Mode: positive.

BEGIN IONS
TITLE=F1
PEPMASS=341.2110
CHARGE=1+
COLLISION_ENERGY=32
81.070 111
91.054 87 C7H7+
93.070 114
95.086 88
105.070 111 C8H9+
107.086 84 C8H11+
117.070 102 C9H9+
131.085 129 C10H11+
135.080 134
143.086 93 C11H11+
145.102 121 C11H13+
157.102 80 C12H13+
169.101 92 C13H13+
183.117 93 C14H15+
213.127 117 C15H17O+
305.191 149 C22H25O+ (2 H2O lost)
323.201 467 C22H27O2+ (H2O lost)
341.212 999 C22H29O3+ precursor
END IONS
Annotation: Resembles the [M+H-H2O]+ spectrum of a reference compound (CC(CCC(=O)O)C1CCC2C3C(=O)CC4CC(=O)CCC4(C)C3CCC12C, m/z 371.2581); the precursor differs by -C2H6. That gives C22H29O3+. The scaffold is a hypothesis. Observed at 634 s.

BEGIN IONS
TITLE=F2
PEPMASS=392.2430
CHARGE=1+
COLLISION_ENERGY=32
81.070 22
119.073 25
120.081 55 C8H10N+
132.081 16
152.071 33 C8H10NO2+
164.071 33 C9H10NO2+
165.079 258 C9H11NO2+•
166.086 86 C9H12NO2+
190.087 35 C11H12NO2+
199.111 13
228.139 16
246.148 68 C15H20NO2+
274.144 49 C16H20NO3+
292.154 547 C16H22NO4+
294.110 34
356.160 25
374.156 86
392.245 999 C22H34NO5+ precursor
END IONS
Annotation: The ion is C22H34NO5+. This ion alone may not settle the call. Observed at 644 s.

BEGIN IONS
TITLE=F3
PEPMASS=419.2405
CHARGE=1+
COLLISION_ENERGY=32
357.205 12
383.222 11
401.231 139 C22H34NaO5+ (H2O lost)
419.241 999 C22H36NaO6+ precursor
END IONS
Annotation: Likely formula C22H36O6 ([M+Na]+, ion C22H36NaO6+). Observed at 642 s.
Chance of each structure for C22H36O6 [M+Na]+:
- CCCCCC1(C=CC2C(O)CC(O)C2CC=CCCCC(=O)O)OCCO1 (11%)
- CC(O)CCC(C)(C)C(O)C=CC1C(O)CC(=O)C1CC=CCCCC(=O)O (6%)
- 16,16-dimethyl-6-keto Prostaglandin E1, CCCCC(C)(C)C(O)C=CC1C(O)CC(=O)C1CC(=O)CCCCC(=O)O (5%)
- CCCCCC(O)C=CC1C(O)CC(=O)C1CC=CCCCC(=O)OCCO (in silico) (3%)
- something else (75%)

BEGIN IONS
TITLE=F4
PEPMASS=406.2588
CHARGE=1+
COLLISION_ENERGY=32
71.086 12 C5H11+
72.081 12 C4H10N+
99.080 11 C6H11O+
129.070 13 C10H9+
131.087 11
148.112 24 C10H14N+
162.128 37 C11H16N+
194.118 41 C11H16NO2+
206.117 18 C12H16NO2+
208.133 115 C12H18NO2+
246.149 29 C15H20NO2+
262.219 12
300.236 13
342.245 12
360.254 140 C22H34NO3+ (CH2O2 lost)
388.141 10
388.248 18 C23H34NO4+ (H2O lost)
406.259 999 C23H36NO5+ precursor
END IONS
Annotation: The ion is C23H36NO5+. Observed at 642 s.

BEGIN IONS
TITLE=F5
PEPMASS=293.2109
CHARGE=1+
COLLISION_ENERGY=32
67.054 340 C5H7+
93.070 113 C7H9+
95.085 107 C7H11+
107.086 114 C8H11+
109.101 375 C8H13+
119.086 122 C9H11+
131.086 154 C10H11+
133.101 143 C10H13+
145.102 134 C11H13+
147.117 142 C11H15+
149.096 152 C10H13O+
159.117 134 C12H15+
163.112 132 C11H15O+
173.133 134 C13H17+
177.128 126 C12H17O+
257.190 194 C18H25O+ (2 H2O lost)
275.201 681 C18H27O2+ (H2O lost)
293.212 999 C18H29O3+ precursor
END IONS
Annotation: The ion is C18H29O3+. Observed at 639 s.

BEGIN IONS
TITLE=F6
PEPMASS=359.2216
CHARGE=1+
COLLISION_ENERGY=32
81.070 279 C6H9+
91.054 229 C7H7+
93.070 350 C7H9+
95.086 239 C7H11+
105.070 253 C8H9+
107.086 210 C8H11+
117.070 285 C9H9+
131.086 300 C10H11+
133.065 193 C9H9O+
135.080 370 C9H11O+
143.086 205 C11H11+
145.101 260 C11H13+
169.102 220 C13H13+
183.118 193 C14H15+
305.191 244 C22H25O+ (3 H2O lost)
323.201 657 C22H27O2+ (2 H2O lost)
341.211 959 C22H29O3+ (H2O lost)
359.223 999 C22H31O4+ precursor
END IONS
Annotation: The ion is C22H31O4+. Observed at 634 s.

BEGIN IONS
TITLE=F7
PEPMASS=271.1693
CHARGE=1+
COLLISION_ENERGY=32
81.070 289 C6H9+
93.070 201 C7H9+
95.086 187 C7H11+
105.070 225 C8H9+
117.070 350 C9H9+
119.086 177 C9H11+
129.070 210 C10H9+
131.086 414 C10H11+
145.101 289 C11H13+
157.101 262 C12H13+
159.081 191 C11H11O+
159.117 999 C12H15+
169.102 186 C13H13+
171.117 224 C13H15+
173.132 175 C13H17+ (C5H6O2 lost)
183.117 229 C14H15+ (C4H8O2 lost)
201.128 748 C14H17O+ (C4H6O lost)
211.148 467 C16H19+ (C2H4O2 lost)
END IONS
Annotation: The ion is C18H23O2+. Observed at 639 s.

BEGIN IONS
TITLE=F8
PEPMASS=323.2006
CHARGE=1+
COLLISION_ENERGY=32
79.054 39 C6H7+
81.070 43 C6H9+
91.054 43 C7H7+
105.070 41 C8H9+
117.070 53 C9H9+
131.086 43 C10H11+
169.101 49 C13H13+
181.101 44 C14H13+
183.117 42 C14H15+
195.117 45 C15H15+
207.118 39 C16H15+
211.112 45 C15H15O+
213.128 61 C15H17O+
221.135 40
239.146 43
263.187 40
305.190 186 C22H25O+ (H2O lost)
323.200 999 C22H27O2+ precursor
END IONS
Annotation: The ion is C22H27O2+. Observed at 635 s.

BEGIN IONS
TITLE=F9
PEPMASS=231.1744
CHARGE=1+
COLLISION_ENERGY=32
69.070 58 C5H9+
71.086 67 C5H11+
105.071 58 C8H9+
117.070 184 C9H9+
129.071 68 C10H9+
131.085 116 C10H11+
133.102 76 C10H13+ (C6H10O lost)
135.117 96 C10H15+ (C6H8O lost)
145.101 62 C11H13+ (C5H10O lost)
161.061 79
161.097 70 C11H13O+ (C5H10 lost)
161.134 124
171.118 76
173.097 47 C12H13O+ (C4H10 lost)
187.148 226 C14H19+ (C2H4O lost)
199.021 61
217.036 112
231.176 999 C16H23O+ precursor
END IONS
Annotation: The ion is C16H23O+. Observed at 641 s.

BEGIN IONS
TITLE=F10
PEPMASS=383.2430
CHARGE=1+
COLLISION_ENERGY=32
69.070 95 C5H9+
81.070 89 C6H9+
83.086 163 C6H11+
93.070 190 C7H9+
111.081 149 C7H11O+
169.102 109 C13H13+
185.096 125 C13H13O+
187.114 89
201.128 100 C14H17O+
205.122 122 C13H17O2+
213.129 123
217.122 132
231.138 124
279.176 110 C20H23O+
297.185 364 C20H25O2+ (CH10O4 lost)
315.195 999 C20H27O3+ (CH8O3 lost)
333.205 615 C20H29O4+ (CH6O2 lost)
351.216 105 C20H31O5+ (CH4O lost)
END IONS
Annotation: Best ion formula, uncertain: C21H35O6+. Observed at 622 s.

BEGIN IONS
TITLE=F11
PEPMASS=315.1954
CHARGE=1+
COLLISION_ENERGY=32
81.070 61 C6H9+
131.087 62 C10H11+
143.085 68 C11H11+
155.086 71 C12H11+
157.101 69 C12H13+
159.117 75 C12H15+
171.117 64 C13H15+
173.096 88 C12H13O+
181.101 62 C14H13+
185.096 113 C13H13O+
195.116 62 C15H15+
199.112 74 C14H15O+
201.127 120 C14H17O+
213.128 128 C15H17O+
231.139 123 C15H19O2+ (C5H8O lost)
279.175 130 C20H23O+ (2 H2O lost)
297.185 370 C20H25O2+ (H2O lost)
315.195 999 C20H27O3+ precursor
END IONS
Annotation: The ion is C20H27O3+. Observed at 624 s.

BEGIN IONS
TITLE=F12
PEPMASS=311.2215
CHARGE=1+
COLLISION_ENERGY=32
67.054 318 C5H7+
93.070 198 C7H9+
99.080 154 C6H11O+
105.070 123 C8H9+
107.085 131 C8H11+
109.101 327 C8H13+
117.070 132 C9H9+
119.085 168 C9H11+
131.086 197 C10H11+
133.101 201 C10H13+
145.102 130 C11H13+
147.118 141 C11H15+
159.117 332 C12H15+
177.127 262 C12H17O+
249.185 153 C16H25O2+ (C2H6O2 lost)
257.189 254 C18H25O+ (3 H2O lost)
275.201 999 C18H27O2+ (2 H2O lost)
293.211 411 C18H29O3+ (H2O lost)
END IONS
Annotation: The ion is C18H31O4+. Class: Fatty Acyls. Observed at 639 s.

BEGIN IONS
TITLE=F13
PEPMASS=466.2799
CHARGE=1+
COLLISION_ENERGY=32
71.086 22 C5H11+
99.081 24 C6H11O+
145.102 14 C11H13+
159.117 26 C12H15+
169.101 23 C13H13+
185.133 10 C14H17+
187.112 27 C13H15O+
203.143 10 C14H19O+
205.122 17 C13H17O2+
222.149 10 C13H20NO2+
236.165 15 C14H22NO2+
301.217 20 C20H29O2+
318.242 9 C20H32NO2+
336.254 33 C20H34NO3+
374.267 12
420.274 69 C24H38NO5+ (CH2O2 lost)
448.269 25 C25H38NO6+ (H2O lost)
466.281 999 C25H40NO7+ precursor
END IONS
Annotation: Likely formula C25H39NO7 ([M+H]+, ion C25H40NO7+). Observed at 626 s.

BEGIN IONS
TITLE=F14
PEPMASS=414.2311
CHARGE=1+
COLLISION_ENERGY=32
88.039 78 C3H6NO2+
102.037 101 C4H8NS+
105.070 56 C8H9+
112.113 56 C7H14N+
119.086 81 C9H11+
131.016 107 C5H7O2S+
131.086 80 C10H11+
132.012 124 C4H6NO2S+
133.101 85 C10H13+
147.117 62 C11H15+
148.043 550 C5H10NO2S+
229.196 65 C17H25+
231.174 172 C16H23O+
249.185 164 C16H25O2+
257.190 109 C18H25O+
275.201 999 C18H27O2+
396.217 193
414.228 304 C21H36NO5S+ precursor
END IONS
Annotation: The ion is C21H36NO5S+. Observed at 637 s.

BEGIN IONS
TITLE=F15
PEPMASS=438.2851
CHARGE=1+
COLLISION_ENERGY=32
71.085 17 C5H11+
99.081 17 C6H11O+
145.102 9
159.117 20 C12H15+
205.123 14 C13H17O2+
234.149 32 C14H20NO2+
236.166 23
278.177 10
280.154 18 C15H22NO4+
301.217 10
330.243 15 C21H32NO2+
348.253 71 C21H34NO3+ (C3H6O3 lost)
374.269 20 C23H36NO3+ (CH2O2 + H2O lost)
376.249 46 C22H34NO4+ (C2H6O2 lost)
392.280 59 C23H38NO4+ (CH2O2 lost)
394.259 294 C22H36NO5+ (C2H4O lost)
420.275 44 C24H38NO5+ (H2O lost)
438.286 999 C24H40NO6+ precursor
END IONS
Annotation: The ion is C24H40NO6+. Observed at 633 s.

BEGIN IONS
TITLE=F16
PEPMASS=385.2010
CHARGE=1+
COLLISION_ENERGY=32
69.070 325 C5H9+
81.070 217 C6H9+
99.080 120 C6H11O+
187.076 224 C12H11O2+
225.134 118
241.123 147 C16H17O2+
253.123 325 C17H17O2+
265.122 186 C18H17O2+
269.116 195
271.133 263 C17H19O3+
283.133 845 C18H19O3+
303.175 106 C22H23O+ (CH6O4 lost)
321.185 240 C22H25O2+ (CH2O2 + H2O lost)
331.168 124
339.197 180 C22H27O3+ (CH2O2 lost)
349.179 547 C23H25O3+ (2 H2O lost)
367.190 999 C23H27O4+ (H2O lost)
385.203 693 C23H29O5+ precursor
END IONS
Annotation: The ion is C23H29O5+. Observed at 634 s.

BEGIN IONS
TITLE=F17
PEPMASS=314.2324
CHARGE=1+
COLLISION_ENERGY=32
60.081 79 C3H10N+
69.070 44 C5H9+
81.070 25
85.029 999 C4H5O2+
91.054 23
93.070 23
135.117 56 C10H15+
144.103 43 C7H14NO2+
153.128 51 C10H17O+
185.097 41
201.127 32
213.128 34
231.138 43
255.160 173 C14H23O4+ (C3H9N lost)
279.175 39
297.185 106
300.064 40
314.233 852 C17H32NO4+ precursor
END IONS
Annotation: acylcarnitine; CAR 10:1; C17H31NO4; [M+H]+. Observed at 634 s.

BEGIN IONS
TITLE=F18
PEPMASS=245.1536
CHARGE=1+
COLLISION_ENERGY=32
129.070 45 C10H9+
131.086 44 C10H11+
133.066 40 C9H9O+
143.086 49 C11H11+
147.080 55 C10H11O+ (C6H10O lost)
157.102 43 C12H13+ (C4H8O2 lost)
161.096 52 C11H13O+ (C5H8O lost)
171.080 62 C12H11O+ (C4H10O lost)
183.913 65
185.096 42 C13H13O+ (C3H8O lost)
185.133 53 C14H17+ (C2H4O2 lost)
189.091 50 C12H13O2+ (C4H8 lost)
199.149 46 C15H19+ (CH2O2 lost)
201.128 39 C14H17O+ (C2H4O lost)
209.133 50 C16H17+ (2 H2O lost)
217.160 60
227.143 142 C16H19O+ (H2O lost)
245.154 999 C16H21O2+ precursor
END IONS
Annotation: The ion is C16H21O2+. Observed at 629 s.

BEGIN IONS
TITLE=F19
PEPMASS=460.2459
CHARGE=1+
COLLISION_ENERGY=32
71.086 29 C5H11+
72.081 47 C4H10N+
81.070 9
99.080 21 C6H11O+
105.070 14 C8H9+
117.070 10
131.085 13 C10H11+
134.097 14 C9H12N+
145.101 15 C11H13+
159.118 42 C12H15+
205.122 11
230.155 32 C15H20NO+
248.164 39 C15H22NO2+
344.259 118
362.269 275 C22H36NO3+ (H3PO4 lost)
380.280 269 C22H38NO4+ (HPO3 lost)
442.236 308 C22H37NO6P+ (H2O lost)
460.246 999 C22H39NO7P+ precursor
END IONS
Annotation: Best ion formula, uncertain: C22H39NO7P+. Observed at 622 s.

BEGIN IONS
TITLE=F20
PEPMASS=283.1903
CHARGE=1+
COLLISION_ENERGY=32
71.086 435 C5H11+
79.054 75 C6H7+
99.081 626 C6H11O+
105.070 230 C8H9+
107.086 159 C8H11+
121.101 385 C9H13+
131.086 238 C10H11+
133.065 174 C9H9O+
149.097 342 C10H13O+
151.076 73 C9H11O2+
183.117 86 C14H15+
185.132 82 C14H17+ (C2H10O4 lost)
187.148 112 C14H19+ (C2H8O4 lost)
201.164 219 C15H21+ (CH6O4 lost)
219.174 431 C15H23O+ (CH2O2 + H2O lost)
229.159 72 C16H21O+ (3 H2O lost)
247.169 999 C16H23O2+ (2 H2O lost)
265.186 105
END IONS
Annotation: Likely formula C16H26O4 ([M+H]+, ion C16H27O4+). Observed at 631 s.
Chance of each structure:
- CCCCCC(=O)CCC1C(O)CC2OC(=O)CCC21 as [M+H]+ (in silico) (9%)
- CCCCCC(=O)CCC1C(O)CC(O)C1CCC(=O)O as [M+H-H2O]+ (5%)
- something else (86%)

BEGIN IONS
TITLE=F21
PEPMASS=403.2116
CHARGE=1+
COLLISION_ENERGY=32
69.070 212 C5H9+
81.070 144 C6H9+
99.080 89 C6H11O+
187.076 153 C12H11O2+
225.132 110
241.123 89 C16H17O2+
253.123 246 C17H17O2+
265.121 183
269.116 178
271.134 196 C17H19O3+
283.133 555 C18H19O3+
321.186 212 C22H25O2+ (CH6O4 lost)
331.173 107
339.196 142 C22H27O3+ (CH2O2 + H2O lost)
349.180 530 C23H25O3+ (3 H2O lost)
367.190 999 C23H27O4+ (2 H2O lost)
385.202 607 C23H29O5+ (H2O lost)
403.208 297 C23H31O6+ precursor
END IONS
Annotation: The ion is C23H31O6+. Observed at 634 s.

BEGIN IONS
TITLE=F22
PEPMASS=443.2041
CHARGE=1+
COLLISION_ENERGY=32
201.052 17 C10H10NaO3+
425.195 16 C23H30NaO6+ (H2O lost)
443.204 999 C23H32NaO7+ precursor
END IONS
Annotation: The ion is C23H32NaO7+. Observed at 634 s.

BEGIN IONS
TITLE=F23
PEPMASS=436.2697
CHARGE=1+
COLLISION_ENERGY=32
71.086 15 C5H11+
72.081 17 C4H10N+
99.080 15 C6H11O+
112.112 15 C7H14N+
152.071 35 C8H10NO2+
164.108 16 C10H14NO+
166.086 81 C9H12NO2+
196.096 18 C10H14NO3+
210.112 47 C11H16NO3+
232.132 14
234.149 29 C14H20NO2+
336.178 17
346.239 27 C21H32NO3+ (C3H6O3 lost)
374.232 57 C22H32NO4+ (C2H6O2 lost)
390.263 37
392.243 276 C22H34NO5+ (C2H4O lost)
418.256 38
436.269 999 C24H38NO6+ precursor
END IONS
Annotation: The ion is C24H38NO6+. Observed at 628 s.

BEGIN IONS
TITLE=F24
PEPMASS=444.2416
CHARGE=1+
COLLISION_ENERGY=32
71.085 13
99.081 14
159.117 20
202.053 13
216.069 28
284.131 25
300.231 14
318.242 25
360.252 11
362.270 17
378.263 38
380.229 13
398.236 206 C21H36NO4S+ (CH2O2 lost)
408.220 43 C22H34NO4S+ (2 H2O lost)
426.231 999 C22H36NO5S+ (H2O lost)
END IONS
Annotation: The ion is C22H38NO6S+. Observed at 627 s.

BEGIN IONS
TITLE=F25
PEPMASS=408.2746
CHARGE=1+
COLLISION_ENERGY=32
71.086 18 C5H11+
72.081 12 C4H10N+
99.081 20 C6H11O+
102.060 10
117.069 8 C9H9+
131.086 27 C10H11+
133.102 14 C10H13+
159.117 9 C12H15+
177.092 12 C11H13O2+
208.133 15 C12H18NO2+
236.164 11 C14H22NO2+
248.165 45 C15H22NO2+
294.169 12
301.217 8 C20H29O2+
344.258 16 C22H34NO2+ (CH2O2 + H2O lost)
362.269 167 C22H36NO3+ (CH2O2 lost)
390.264 23 C23H36NO4+ (H2O lost)
408.275 999 C23H38NO5+ precursor
END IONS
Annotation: Likely formula C23H37NO5 ([M+H]+, ion C23H38NO5+). Observed at 634 s.

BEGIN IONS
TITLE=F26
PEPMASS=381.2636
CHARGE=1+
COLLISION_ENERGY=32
81.070 597 C6H9+
85.065 251 C5H9O+
95.086 367 C7H11+
99.081 539 C6H11O+
105.070 300 C8H9+
119.086 265 C9H11+
129.070 268 C10H9+
131.086 449 C10H11+
145.102 328 C11H13+
157.101 225 C12H13+
159.117 210 C12H15+
171.116 417 C13H15+
185.131 360
199.148 219 C15H19+
287.200 248 C19H27O2+ (C3H10O3 lost)
309.223 360
327.232 999 C22H31O2+ (3 H2O lost)
345.242 885 C22H33O3+ (2 H2O lost)
END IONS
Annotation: The ion is C22H37O5+. Observed at 629 s.

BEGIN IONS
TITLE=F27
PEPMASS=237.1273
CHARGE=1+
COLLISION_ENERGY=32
73.047 44
129.070 31 C10H9+
143.085 27 C11H11+ (C6H6O lost)
155.086 31 C12H11+ (C5H6O lost)
167.086 81 C13H11+ (C4H6O lost)
169.101 29 C13H13+ (C4H4O lost)
180.094 29
181.101 151 C14H13+ (C3H4O lost)
193.102 61 C15H13+ (C2H4O lost)
195.081 33 C14H11O+ (C3H6 lost)
195.117 318 C15H15+ (C2H2O lost)
204.094 42 C16H12+•
207.070 42
209.095 36
209.133 101 C16H17+ (CO lost)
219.117 146 C17H15+ (H2O lost)
223.064 235
237.128 999 C17H17O+ precursor
END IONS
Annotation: The ion is C17H17O+. Observed at 625 s.

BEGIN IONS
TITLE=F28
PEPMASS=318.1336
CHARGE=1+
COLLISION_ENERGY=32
81.070 21
85.029 20
88.039 34
95.086 18
115.054 41 C9H7+
143.049 60 C10H7O+
152.057 27
159.116 20
160.120 27
171.044 64 C11H7O2+
173.060 34
201.055 999 C12H9O3+
202.130 22
272.213 20
282.194 36
286.172 28
300.204 174
318.133 38 C17H20NO5+ precursor
END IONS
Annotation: The ion is C17H20NO5+. Observed at 641 s.

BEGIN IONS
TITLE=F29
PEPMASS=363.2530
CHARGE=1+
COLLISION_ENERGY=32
69.070 273 C5H9+
81.070 370 C6H9+
85.065 230 C5H9O+
91.055 200 C7H7+
95.086 260 C7H11+
99.081 220 C6H11O+
105.070 223 C8H9+
111.081 213 C7H11O+
119.086 260 C9H11+
131.085 360 C10H11+
145.102 252 C11H13+
171.117 304 C13H15+
185.133 202 C14H17+
233.154 253
309.225 324
327.232 999 C22H31O2+ (2 H2O lost)
345.242 958 C22H33O3+ (H2O lost)
363.256 525 C22H35O4+ precursor
END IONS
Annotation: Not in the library, but it fragments like Alfaxalone (CC(=O)C1CCC2C3CCC4CC(O)CCC4(C)C3C(=O)CC12C) offset by +30.0106 = +CH2O. Likely C22H34O4, observed as [M+H]+. Treat the relationship as a lead only. Observed at 630 s.

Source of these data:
Source: Homo sapiens
Mass spectrometer: Thermo Q Exactive HF-X Orbitrap
Sample metadata: material: seminal plasma; clinical group: low semen quality; birth outcome: Live birth; seminal quality: LSQ; chromatography: Reversed phase; Acquity UPLC HSS T3 C18 (100 x 2.1mm, 1.8um)
Study: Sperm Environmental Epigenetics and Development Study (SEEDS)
